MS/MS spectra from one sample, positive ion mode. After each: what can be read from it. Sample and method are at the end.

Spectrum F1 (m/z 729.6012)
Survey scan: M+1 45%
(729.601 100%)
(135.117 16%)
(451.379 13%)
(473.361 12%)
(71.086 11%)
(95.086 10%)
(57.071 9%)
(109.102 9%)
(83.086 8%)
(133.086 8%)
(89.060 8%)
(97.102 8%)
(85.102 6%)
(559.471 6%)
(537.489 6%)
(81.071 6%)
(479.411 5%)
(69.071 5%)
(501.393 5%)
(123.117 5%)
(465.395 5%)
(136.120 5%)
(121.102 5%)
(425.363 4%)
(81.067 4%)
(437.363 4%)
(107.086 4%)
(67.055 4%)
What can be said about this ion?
Tentative composition C44H82NaO6+. Retention 1029 s. Collision energy 27.5.
Peak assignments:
  57.071 C4H9+
  67.055 C5H7+
  69.071 C5H9+
  71.086 C5H11+
  81.071 C6H9+
  83.086 C6H11+
  85.102 C6H13+
  95.086 C7H11+
  97.102 C7H13+
  107.086 C8H11+
  109.102 C8H13+
  451.379 C26H52NaO4+
  473.361 C28H50NaO4+
  501.393 C30H54NaO4+
  559.471 C34H64NaO4+
  729.601 C44H82NaO6+ precursor

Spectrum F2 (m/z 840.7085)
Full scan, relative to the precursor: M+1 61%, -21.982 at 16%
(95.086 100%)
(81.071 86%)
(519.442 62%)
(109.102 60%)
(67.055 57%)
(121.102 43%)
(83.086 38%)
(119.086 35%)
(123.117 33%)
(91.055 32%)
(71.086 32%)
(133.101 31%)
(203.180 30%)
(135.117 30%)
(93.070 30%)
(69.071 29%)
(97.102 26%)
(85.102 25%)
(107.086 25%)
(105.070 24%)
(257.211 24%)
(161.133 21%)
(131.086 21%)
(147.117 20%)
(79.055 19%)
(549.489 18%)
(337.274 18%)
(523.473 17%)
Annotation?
[M+NH4]+ of TG 50:6, C53H90O6 (rule-based lipid annotation). Retention 1030 s. Collision energy 27.5.
Peak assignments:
  67.055 C5H7+
  69.071 C5H9+
  71.086 C5H11+
  79.055 C6H7+
  81.071 C6H9+
  83.086 C6H11+
  85.102 C6H13+
  91.055 C7H7+
  93.070 C7H9+
  95.086 C7H11+
  97.102 C7H13+
  105.070 C8H9+
  107.086 C8H11+
  109.102 C8H13+
  119.086 C9H11+
  131.086 C10H11+
  133.101 C10H13+
  147.117 C11H15+
  161.133 C12H17+
  203.180 C15H23+
  519.442 C33H59O4+
  523.473 C33H63O4+
  549.489 C35H65O4+

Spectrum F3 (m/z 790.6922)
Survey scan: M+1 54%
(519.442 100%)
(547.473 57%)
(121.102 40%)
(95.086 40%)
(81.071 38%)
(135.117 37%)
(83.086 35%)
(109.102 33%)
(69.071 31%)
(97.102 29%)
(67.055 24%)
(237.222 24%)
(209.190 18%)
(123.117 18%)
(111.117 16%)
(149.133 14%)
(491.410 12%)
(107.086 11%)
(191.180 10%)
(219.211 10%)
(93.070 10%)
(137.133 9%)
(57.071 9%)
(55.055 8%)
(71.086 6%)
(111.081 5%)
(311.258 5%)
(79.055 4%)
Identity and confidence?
Level 3: TG 46:3 | C49H88O6 | [M+NH4]+. Retention 1030 s. Collision energy 27.5.
Peak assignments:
  55.055 C4H7+
  57.071 C4H9+
  67.055 C5H7+
  69.071 C5H9+
  71.086 C5H11+
  79.055 C6H7+
  81.071 C6H9+
  83.086 C6H11+
  93.070 C7H9+
  95.086 C7H11+
  97.102 C7H13+
  107.086 C8H11+
  109.102 C8H13+
  111.081 C7H11O+
  111.117 C8H15+
  137.133 C10H17+
  149.133 C11H17+
  191.180 C14H23+
  209.190 C14H25O+
  219.211 C16H27+
  491.410 C31H55O4+
  519.442 C33H59O4+
  547.473 C35H63O4+

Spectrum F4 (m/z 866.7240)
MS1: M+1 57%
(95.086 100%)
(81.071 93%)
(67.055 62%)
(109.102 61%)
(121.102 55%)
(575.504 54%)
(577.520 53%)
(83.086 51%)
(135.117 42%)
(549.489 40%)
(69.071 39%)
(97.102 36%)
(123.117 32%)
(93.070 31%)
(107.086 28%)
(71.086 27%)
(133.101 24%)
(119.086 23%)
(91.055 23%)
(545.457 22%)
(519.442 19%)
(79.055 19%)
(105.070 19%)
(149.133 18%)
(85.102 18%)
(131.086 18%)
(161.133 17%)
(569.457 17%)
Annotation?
Ion C55H96NO6+, likely [M+NH4]+ of C55H92O6; structure open. Retention 1030 s. Collision energy 27.5.
Peak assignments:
  67.055 C5H7+
  69.071 C5H9+
  71.086 C5H11+
  79.055 C6H7+
  81.071 C6H9+
  83.086 C6H11+
  85.102 C6H13+
  91.055 C7H7+
  93.070 C7H9+
  95.086 C7H11+
  97.102 C7H13+
  105.070 C8H9+
  107.086 C8H11+
  109.102 C8H13+
  119.086 C9H11+
  131.086 C10H11+
  133.101 C10H13+
  149.133 C11H17+
  161.133 C12H17+
  519.442 C33H59O4+
  545.457 C35H61O4+
  549.489 C35H65O4+
  575.504 C37H67O4+

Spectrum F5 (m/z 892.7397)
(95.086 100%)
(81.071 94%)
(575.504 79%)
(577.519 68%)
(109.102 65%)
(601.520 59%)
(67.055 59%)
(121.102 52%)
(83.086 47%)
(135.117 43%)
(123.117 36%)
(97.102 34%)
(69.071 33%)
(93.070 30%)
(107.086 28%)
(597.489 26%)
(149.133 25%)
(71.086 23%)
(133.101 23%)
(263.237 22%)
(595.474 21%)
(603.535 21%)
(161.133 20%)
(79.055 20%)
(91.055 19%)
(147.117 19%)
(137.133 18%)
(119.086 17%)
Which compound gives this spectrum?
Tentative composition C57H98NO6+. Retention 1030 s. Collision energy 27.5.
Peak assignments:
  67.055 C5H7+
  69.071 C5H9+
  71.086 C5H11+
  79.055 C6H7+
  81.071 C6H9+
  83.086 C6H11+
  91.055 C7H7+
  93.070 C7H9+
  95.086 C7H11+
  97.102 C7H13+
  107.086 C8H11+
  109.102 C8H13+
  119.086 C9H11+
  133.101 C10H13+
  137.133 C10H17+
  147.117 C11H15+
  149.133 C11H17+
  161.133 C12H17+
  575.504 C37H67O4+
  595.474 C39H63O4+

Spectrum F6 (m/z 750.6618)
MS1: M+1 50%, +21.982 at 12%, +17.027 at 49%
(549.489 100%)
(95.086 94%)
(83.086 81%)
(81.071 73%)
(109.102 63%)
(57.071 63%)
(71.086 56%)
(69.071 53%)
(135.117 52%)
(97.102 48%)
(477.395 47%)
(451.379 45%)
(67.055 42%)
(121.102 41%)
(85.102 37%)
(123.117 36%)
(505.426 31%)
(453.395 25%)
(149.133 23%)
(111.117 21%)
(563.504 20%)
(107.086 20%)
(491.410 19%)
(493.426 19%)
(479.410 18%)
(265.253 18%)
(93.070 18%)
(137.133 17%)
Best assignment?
Level 3: TG 43:2 | C46H84O6 | [M+NH4]+. Retention 1031 s. Collision energy 27.5.
Peak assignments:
  57.071 C4H9+
  67.055 C5H7+
  69.071 C5H9+
  71.086 C5H11+
  81.071 C6H9+
  83.086 C6H11+
  85.102 C6H13+
  93.070 C7H9+
  95.086 C7H11+
  97.102 C7H13+
  107.086 C8H11+
  109.102 C8H13+
  111.117 C8H15+
  137.133 C10H17+
  149.133 C11H17+
  451.379 C28H51O4+
  453.395 C28H53O4+
  477.395 C30H53O4+
  491.410 C31H55O4+
  493.426 C31H57O4+
  549.489 C35H65O4+
  563.504 C36H67O4+

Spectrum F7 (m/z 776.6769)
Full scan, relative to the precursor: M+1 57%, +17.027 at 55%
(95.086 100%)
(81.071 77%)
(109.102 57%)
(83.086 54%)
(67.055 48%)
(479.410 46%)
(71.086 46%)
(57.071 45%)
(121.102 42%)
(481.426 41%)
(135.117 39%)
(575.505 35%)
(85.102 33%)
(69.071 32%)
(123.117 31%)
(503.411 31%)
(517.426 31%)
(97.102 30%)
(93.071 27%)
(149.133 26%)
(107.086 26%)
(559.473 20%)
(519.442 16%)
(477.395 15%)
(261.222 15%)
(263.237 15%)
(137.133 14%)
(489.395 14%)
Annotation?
Level 3: TG 45:3 | C48H86O6 | [M+NH4]+. Retention 1031 s. Collision energy 27.5.
Peak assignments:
  57.071 C4H9+
  67.055 C5H7+
  69.071 C5H9+
  71.086 C5H11+
  81.071 C6H9+
  83.086 C6H11+
  85.102 C6H13+
  93.071 C7H9+
  95.086 C7H11+
  97.102 C7H13+
  107.086 C8H11+
  109.102 C8H13+
  137.133 C10H17+
  149.133 C11H17+
  261.222 C18H29O+
  263.237 C18H31O+
  477.395 C30H53O4+
  479.410 C30H55O4+
  481.426 C30H57O4+
  489.395 C31H53O4+
  503.411 C32H55O4+
  517.426 C33H57O4+
  519.442 C33H59O4+
  559.473 C36H63O4+
  575.505 C37H67O4+

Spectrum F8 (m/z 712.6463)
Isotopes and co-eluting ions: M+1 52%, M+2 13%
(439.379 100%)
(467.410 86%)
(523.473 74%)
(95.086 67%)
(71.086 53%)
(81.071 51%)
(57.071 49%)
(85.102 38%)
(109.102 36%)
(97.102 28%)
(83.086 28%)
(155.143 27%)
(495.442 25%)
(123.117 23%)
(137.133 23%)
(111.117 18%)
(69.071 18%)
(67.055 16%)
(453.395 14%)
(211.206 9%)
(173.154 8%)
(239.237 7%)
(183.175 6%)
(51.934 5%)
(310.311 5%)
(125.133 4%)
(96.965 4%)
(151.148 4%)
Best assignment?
Level 3: TG 40:0 | C43H82O6 | [M+NH4]+. Sum composition; the individual chains are not resolved. Retention 1031 s. Collision energy 27.5.
Peak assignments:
  57.071 C4H9+
  67.055 C5H7+
  69.071 C5H9+
  71.086 C5H11+
  81.071 C6H9+
  83.086 C6H11+
  85.102 C6H13+
  95.086 C7H11+
  97.102 C7H13+
  109.102 C8H13+
  111.117 C8H15+
  125.133 C9H17+
  137.133 C10H17+
  151.148 C11H19+
  155.143 C10H19O+
  173.154 C10H21O2+
  183.175 C12H23O+
  211.206 C14H27O+
  239.237 C16H31O+
  439.379 C27H51O4+
  453.395 C28H53O4+
  467.410 C29H55O4+
  495.442 C31H59O4+
  523.473 C33H63O4+

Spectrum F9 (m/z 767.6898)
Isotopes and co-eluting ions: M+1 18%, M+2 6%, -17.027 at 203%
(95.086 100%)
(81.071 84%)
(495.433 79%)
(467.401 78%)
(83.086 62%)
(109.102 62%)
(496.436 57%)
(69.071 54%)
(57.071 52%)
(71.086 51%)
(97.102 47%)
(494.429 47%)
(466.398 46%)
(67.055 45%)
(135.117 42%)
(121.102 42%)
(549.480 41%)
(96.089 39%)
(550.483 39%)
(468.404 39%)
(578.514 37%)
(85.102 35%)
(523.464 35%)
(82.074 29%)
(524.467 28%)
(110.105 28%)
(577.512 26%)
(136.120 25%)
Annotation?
Composition C46H91N2O6+; not identified further. Another ion of the same compound would help confirm this. Retention 1032 s. Collision energy 27.5.
Peak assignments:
  57.071 C4H9+
  67.055 C5H7+
  69.071 C5H9+
  71.086 C5H11+
  81.071 C6H9+
  83.086 C6H11+
  85.102 C6H13+
  95.086 C7H11+
  97.102 C7H13+
  109.102 C8H13+
  549.480 C34H63NO4+•
  577.512 C36H67NO4+•

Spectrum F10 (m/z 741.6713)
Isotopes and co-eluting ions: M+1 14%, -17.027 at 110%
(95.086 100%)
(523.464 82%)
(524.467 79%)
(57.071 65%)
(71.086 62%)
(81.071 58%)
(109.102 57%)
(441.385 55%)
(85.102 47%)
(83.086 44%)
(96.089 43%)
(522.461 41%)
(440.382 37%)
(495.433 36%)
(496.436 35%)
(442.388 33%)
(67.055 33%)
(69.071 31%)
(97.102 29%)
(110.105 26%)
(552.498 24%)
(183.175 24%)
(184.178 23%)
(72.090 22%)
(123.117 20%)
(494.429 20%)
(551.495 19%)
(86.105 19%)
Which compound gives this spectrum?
Composition C44H89N2O6+; not identified further. Another ion of the same compound would help confirm this. Retention 1034 s. Collision energy 27.5.
Peak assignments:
  57.071 C4H9+
  67.055 C5H7+
  69.071 C5H9+
  71.086 C5H11+
  81.071 C6H9+
  83.086 C6H11+
  85.102 C6H13+
  95.086 C7H11+
  97.102 C7H13+
  109.102 C8H13+
  183.175 C12H23O+

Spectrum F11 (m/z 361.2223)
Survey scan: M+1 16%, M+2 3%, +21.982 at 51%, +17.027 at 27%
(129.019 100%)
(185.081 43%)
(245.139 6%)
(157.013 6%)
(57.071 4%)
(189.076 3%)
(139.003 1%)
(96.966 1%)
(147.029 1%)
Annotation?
C18H32O7, seen as [M+H]+. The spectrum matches Tributyl citrate, C(C(=O)OCCCC)C(O)(CC(=O)OCCCC)C(=O)OCCCC (MSI level 2). Retention 1036 s. Collision energy 27.5.
Peak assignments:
  57.071 C4H9+
  129.019 C5H5O4+
  157.013 C6H5O5+
  185.081 C9H13O4+

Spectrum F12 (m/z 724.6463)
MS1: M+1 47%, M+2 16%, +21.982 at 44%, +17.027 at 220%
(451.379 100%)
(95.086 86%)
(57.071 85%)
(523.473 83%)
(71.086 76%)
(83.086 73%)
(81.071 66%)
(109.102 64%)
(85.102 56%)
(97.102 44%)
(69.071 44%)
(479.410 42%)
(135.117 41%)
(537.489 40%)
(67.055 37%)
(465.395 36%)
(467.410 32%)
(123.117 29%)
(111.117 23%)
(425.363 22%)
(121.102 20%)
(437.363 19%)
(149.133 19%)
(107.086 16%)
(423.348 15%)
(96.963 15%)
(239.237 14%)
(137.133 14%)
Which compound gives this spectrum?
Level 3: TG 41:1 | C44H82O6 | [M+NH4]+. Retention 1036 s. Collision energy 27.5.
Peak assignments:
  57.071 C4H9+
  67.055 C5H7+
  69.071 C5H9+
  71.086 C5H11+
  81.071 C6H9+
  83.086 C6H11+
  85.102 C6H13+
  95.086 C7H11+
  97.102 C7H13+
  107.086 C8H11+
  109.102 C8H13+
  111.117 C8H15+
  137.133 C10H17+
  149.133 C11H17+
  239.237 C16H31O+
  423.348 C26H47O4+
  437.363 C27H49O4+
  451.379 C28H51O4+
  465.395 C29H53O4+
  467.410 C29H55O4+
  479.410 C30H55O4+
  523.473 C33H63O4+
  537.489 C34H65O4+

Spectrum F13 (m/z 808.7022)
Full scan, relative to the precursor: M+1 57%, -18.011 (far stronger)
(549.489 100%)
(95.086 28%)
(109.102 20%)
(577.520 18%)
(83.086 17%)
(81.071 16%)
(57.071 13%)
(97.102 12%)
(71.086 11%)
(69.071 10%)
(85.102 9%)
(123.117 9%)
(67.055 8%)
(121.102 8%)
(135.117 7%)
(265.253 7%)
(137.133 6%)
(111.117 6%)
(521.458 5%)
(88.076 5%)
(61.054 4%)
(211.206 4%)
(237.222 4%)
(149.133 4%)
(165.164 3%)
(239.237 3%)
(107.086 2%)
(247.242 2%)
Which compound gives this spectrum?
Composition C49H94NO7+; not identified further. Another ion of the same compound would help confirm this. Retention 1037 s. Collision energy 27.5.
Peak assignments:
  57.071 C4H9+
  67.055 C5H7+
  69.071 C5H9+
  71.086 C5H11+
  81.071 C6H9+
  83.086 C6H11+
  85.102 C6H13+
  88.076 C4H10NO+
  95.086 C7H11+
  97.102 C7H13+
  109.102 C8H13+
  111.117 C8H15+
  137.133 C10H17+
  211.206 C14H27O+
  265.253 C18H33O+
  521.458 C33H61O4+
  549.489 C35H65O4+
  577.520 C37H69O4+

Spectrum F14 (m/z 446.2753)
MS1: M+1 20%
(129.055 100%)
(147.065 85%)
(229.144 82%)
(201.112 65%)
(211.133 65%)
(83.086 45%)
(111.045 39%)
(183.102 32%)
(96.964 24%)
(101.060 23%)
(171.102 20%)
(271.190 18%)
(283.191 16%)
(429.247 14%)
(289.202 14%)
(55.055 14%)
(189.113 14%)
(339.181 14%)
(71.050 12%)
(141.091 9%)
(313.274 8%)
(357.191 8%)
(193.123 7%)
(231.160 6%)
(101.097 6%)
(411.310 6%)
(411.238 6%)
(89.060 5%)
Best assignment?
Ion C22H40NO8+, likely [M+NH4]+ of C22H36O8; structure open. Retention 1037 s. Collision energy 27.5.
Peak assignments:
  55.055 C4H7+
  71.050 C4H7O+
  83.086 C6H11+
  89.060 C4H9O2+
  101.060 C5H9O2+
  101.097 C6H13O+
  111.045 C6H7O2+
  129.055 C6H9O3+
  141.091 C8H13O2+
  147.065 C6H11O4+
  171.102 C9H15O3+
  183.102 C10H15O3+
  189.113 C9H17O4+
  193.123 C12H17O2+
  201.112 C10H17O4+
  211.133 C12H19O3+
  229.144 C12H21O4+
  231.160 C12H23O4+
  289.202 C15H29O5+
  411.238 C22H35O7+ (H2O + NH3 lost)
Structure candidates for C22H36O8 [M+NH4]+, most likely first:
  O=C1CCCCC(=O)OCCCCOC(=O)CCCCC(=O)OCCCCCCO1 (in silico), p=9%
  CC1(C)COC(=O)CCCCC(=O)OCC(C)(C)COC(=O)CCCCC(=O)OC1, p=4%
  O=C1CCCCCCC(=O)OCCCCOC(=O)CCCCC(=O)OCCCCO1 (in silico), p=3%
  none of these, p=84%

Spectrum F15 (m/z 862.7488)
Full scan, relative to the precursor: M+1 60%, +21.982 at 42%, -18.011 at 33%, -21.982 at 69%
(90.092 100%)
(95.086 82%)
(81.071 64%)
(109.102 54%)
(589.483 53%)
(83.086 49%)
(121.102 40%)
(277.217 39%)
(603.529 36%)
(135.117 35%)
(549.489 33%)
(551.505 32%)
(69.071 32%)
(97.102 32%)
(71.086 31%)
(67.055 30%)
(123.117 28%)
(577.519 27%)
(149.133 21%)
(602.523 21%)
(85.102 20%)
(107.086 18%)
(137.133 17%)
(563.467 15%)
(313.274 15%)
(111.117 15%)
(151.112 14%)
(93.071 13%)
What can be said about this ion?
Composition C53H100NO7+; not identified further. Retention 1037 s. Collision energy 27.5.
Peak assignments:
  67.055 C5H7+
  69.071 C5H9+
  71.086 C5H11+
  81.071 C6H9+
  83.086 C6H11+
  85.102 C6H13+
  93.071 C7H9+
  95.086 C7H11+
  97.102 C7H13+
  107.086 C8H11+
  109.102 C8H13+
  111.117 C8H15+
  137.133 C10H17+
  149.133 C11H17+
  151.112 C10H15O+
  277.217 C18H29O2+
  549.489 C35H65O4+
  551.505 C35H67O4+

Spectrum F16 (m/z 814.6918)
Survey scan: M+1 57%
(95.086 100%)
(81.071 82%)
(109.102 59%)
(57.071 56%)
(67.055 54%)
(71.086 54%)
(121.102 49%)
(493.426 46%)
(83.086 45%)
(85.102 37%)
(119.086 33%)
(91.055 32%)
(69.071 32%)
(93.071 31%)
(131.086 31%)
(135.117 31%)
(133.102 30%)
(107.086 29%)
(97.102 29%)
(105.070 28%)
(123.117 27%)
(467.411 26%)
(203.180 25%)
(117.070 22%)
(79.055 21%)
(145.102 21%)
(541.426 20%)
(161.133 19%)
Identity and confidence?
Level 3: TG 48:5 | C51H88O6 | [M+NH4]+. Retention 1039 s. Collision energy 27.5.
Peak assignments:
  57.071 C4H9+
  67.055 C5H7+
  69.071 C5H9+
  71.086 C5H11+
  79.055 C6H7+
  81.071 C6H9+
  83.086 C6H11+
  85.102 C6H13+
  91.055 C7H7+
  93.071 C7H9+
  95.086 C7H11+
  97.102 C7H13+
  105.070 C8H9+
  107.086 C8H11+
  109.102 C8H13+
  117.070 C9H9+
  119.086 C9H11+
  131.086 C10H11+
  133.102 C10H13+
  145.102 C11H13+
  161.133 C12H17+
  203.180 C15H23+
  467.411 C29H55O4+
  493.426 C31H57O4+
  541.426 C35H57O4+

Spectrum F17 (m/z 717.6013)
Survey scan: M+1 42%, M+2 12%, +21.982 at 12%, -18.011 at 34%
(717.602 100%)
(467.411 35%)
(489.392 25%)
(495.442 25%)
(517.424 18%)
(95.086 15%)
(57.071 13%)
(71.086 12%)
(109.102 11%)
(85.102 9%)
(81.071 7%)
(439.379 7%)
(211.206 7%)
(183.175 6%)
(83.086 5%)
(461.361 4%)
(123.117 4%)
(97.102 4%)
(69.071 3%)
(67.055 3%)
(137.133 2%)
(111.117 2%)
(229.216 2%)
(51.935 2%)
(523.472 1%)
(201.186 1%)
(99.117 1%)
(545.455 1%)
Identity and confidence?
Ion C43H82NaO6+, likely [M+Na]+ of C43H82O6; structure open. Class: Glycerolipids. Retention 1039 s. Collision energy 27.5.
Peak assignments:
  57.071 C4H9+
  67.055 C5H7+
  69.071 C5H9+
  71.086 C5H11+
  81.071 C6H9+
  83.086 C6H11+
  85.102 C6H13+
  95.086 C7H11+
  97.102 C7H13+
  109.102 C8H13+
  111.117 C8H15+
  137.133 C10H17+
  183.175 C12H23O+
  211.206 C14H27O+
  229.216 C14H29O2+
  489.392 C29H54NaO4+
  517.424 C31H58NaO4+
  717.602 C43H82NaO6+ precursor

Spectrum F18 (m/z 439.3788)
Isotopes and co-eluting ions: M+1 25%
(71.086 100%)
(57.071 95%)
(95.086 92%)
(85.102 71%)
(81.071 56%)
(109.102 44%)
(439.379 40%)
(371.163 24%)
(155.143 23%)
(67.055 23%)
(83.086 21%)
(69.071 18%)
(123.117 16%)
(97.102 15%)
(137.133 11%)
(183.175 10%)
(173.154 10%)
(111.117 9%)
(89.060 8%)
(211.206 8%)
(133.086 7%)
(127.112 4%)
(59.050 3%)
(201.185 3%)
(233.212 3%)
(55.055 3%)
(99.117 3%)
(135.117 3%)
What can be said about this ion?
Ion C27H51O4+, likely [M+H-H2O]+ of C27H52O5; structure open. Retention 1040 s. Collision energy 27.5.
Peak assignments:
  57.071 C4H9+
  67.055 C5H7+
  69.071 C5H9+
  71.086 C5H11+
  81.071 C6H9+
  83.086 C6H11+
  85.102 C6H13+
  95.086 C7H11+
  97.102 C7H13+
  109.102 C8H13+
  111.117 C8H15+
  127.112 C8H15O+
  137.133 C10H17+
  155.143 C10H19O+
  173.154 C10H21O2+
  183.175 C12H23O+
  211.206 C14H27O+
  439.379 C27H51O4+ precursor

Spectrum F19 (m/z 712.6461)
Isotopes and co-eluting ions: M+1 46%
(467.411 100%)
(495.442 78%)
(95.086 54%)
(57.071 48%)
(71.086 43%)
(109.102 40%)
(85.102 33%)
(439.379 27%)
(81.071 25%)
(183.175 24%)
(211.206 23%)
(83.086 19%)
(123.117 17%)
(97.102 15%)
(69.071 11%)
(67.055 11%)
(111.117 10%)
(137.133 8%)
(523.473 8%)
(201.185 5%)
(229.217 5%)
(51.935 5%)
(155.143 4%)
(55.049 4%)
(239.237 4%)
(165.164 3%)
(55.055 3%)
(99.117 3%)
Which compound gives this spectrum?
Lipid: TG 40:0 (C43H82O6, [M+NH4]+). Retention 1041 s. Collision energy 27.5.
Peak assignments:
  57.071 C4H9+
  67.055 C5H7+
  69.071 C5H9+
  71.086 C5H11+
  81.071 C6H9+
  83.086 C6H11+
  85.102 C6H13+
  95.086 C7H11+
  97.102 C7H13+
  109.102 C8H13+
  111.117 C8H15+
  137.133 C10H17+
  183.175 C12H23O+
  201.185 C12H25O2+
  211.206 C14H27O+
  229.217 C14H29O2+
  439.379 C27H51O4+
  467.411 C29H55O4+
  495.442 C31H59O4+
  523.473 C33H63O4+

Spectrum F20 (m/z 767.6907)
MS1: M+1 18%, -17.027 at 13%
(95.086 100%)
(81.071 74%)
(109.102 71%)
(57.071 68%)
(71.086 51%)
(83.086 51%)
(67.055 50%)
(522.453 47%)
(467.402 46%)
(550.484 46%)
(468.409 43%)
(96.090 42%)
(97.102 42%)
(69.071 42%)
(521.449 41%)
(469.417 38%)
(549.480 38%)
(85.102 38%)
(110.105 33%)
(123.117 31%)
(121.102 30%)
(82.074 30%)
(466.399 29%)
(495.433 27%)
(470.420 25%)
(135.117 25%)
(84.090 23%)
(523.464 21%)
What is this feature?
Composition C46H91N2O6+; not identified further. Another ion of the same compound would help confirm this. Retention 1041 s. Collision energy 27.5.
Peak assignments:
  57.071 C4H9+
  67.055 C5H7+
  69.071 C5H9+
  71.086 C5H11+
  81.071 C6H9+
  83.086 C6H11+
  85.102 C6H13+
  95.086 C7H11+
  97.102 C7H13+
  109.102 C8H13+
  522.453 C32H60NO4+
  549.480 C34H63NO4+•

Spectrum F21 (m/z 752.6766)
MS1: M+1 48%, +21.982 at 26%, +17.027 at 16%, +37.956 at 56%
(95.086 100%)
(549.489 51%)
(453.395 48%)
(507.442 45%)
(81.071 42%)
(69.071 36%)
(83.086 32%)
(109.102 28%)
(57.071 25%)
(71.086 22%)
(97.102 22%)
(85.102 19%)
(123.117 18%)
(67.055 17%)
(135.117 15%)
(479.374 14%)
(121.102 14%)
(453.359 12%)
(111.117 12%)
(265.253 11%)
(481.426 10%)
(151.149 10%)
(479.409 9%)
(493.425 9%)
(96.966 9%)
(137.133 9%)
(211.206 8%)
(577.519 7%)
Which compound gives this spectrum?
[M+NH4]+ of TG 43:1, C46H86O6 (rule-based lipid annotation). Retention 1042 s. Collision energy 27.5.
Peak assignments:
  57.071 C4H9+
  67.055 C5H7+
  69.071 C5H9+
  71.086 C5H11+
  81.071 C6H9+
  83.086 C6H11+
  85.102 C6H13+
  95.086 C7H11+
  97.102 C7H13+
  109.102 C8H13+
  111.117 C8H15+
  137.133 C10H17+
  151.149 C11H19+
  211.206 C14H27O+
  265.253 C18H33O+
  453.359 C27H49O5+
  453.395 C28H53O4+
  481.426 C30H57O4+
  507.442 C32H59O4+
  549.489 C35H65O4+

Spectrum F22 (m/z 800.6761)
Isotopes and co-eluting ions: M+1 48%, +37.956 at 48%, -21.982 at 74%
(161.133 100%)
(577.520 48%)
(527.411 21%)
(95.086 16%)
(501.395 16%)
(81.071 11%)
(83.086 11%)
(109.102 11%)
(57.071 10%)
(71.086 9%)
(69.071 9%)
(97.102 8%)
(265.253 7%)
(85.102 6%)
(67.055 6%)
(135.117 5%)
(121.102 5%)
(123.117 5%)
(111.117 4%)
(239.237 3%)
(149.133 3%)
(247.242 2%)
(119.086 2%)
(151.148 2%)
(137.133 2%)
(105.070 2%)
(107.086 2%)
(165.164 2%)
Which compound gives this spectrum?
Tentative composition C50H90NO6+. Retention 1042 s. Collision energy 27.5.
Peak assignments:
  57.071 C4H9+
  67.055 C5H7+
  69.071 C5H9+
  71.086 C5H11+
  81.071 C6H9+
  83.086 C6H11+
  85.102 C6H13+
  95.086 C7H11+
  97.102 C7H13+
  109.102 C8H13+
  111.117 C8H15+
  161.133 C12H17+
  265.253 C18H33O+
  501.395 C32H53O4+
  527.411 C34H55O4+
  577.520 C37H69O4+

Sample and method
Sample origin: Homo sapiens
Mass spectrometer: Thermo Q Exactive Orbitrap
Study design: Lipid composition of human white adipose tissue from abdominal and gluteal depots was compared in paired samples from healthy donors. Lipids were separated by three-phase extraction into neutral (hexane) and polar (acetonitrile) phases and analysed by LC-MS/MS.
Sample: material: adipose tissue; clinical group: healthy; extract: hexane phase (neutral lipids); chromatography: Reversed phase; Thermo Accucore C18 (150 x 2.1mm,2.6um); extraction phase: HEX
Dataset: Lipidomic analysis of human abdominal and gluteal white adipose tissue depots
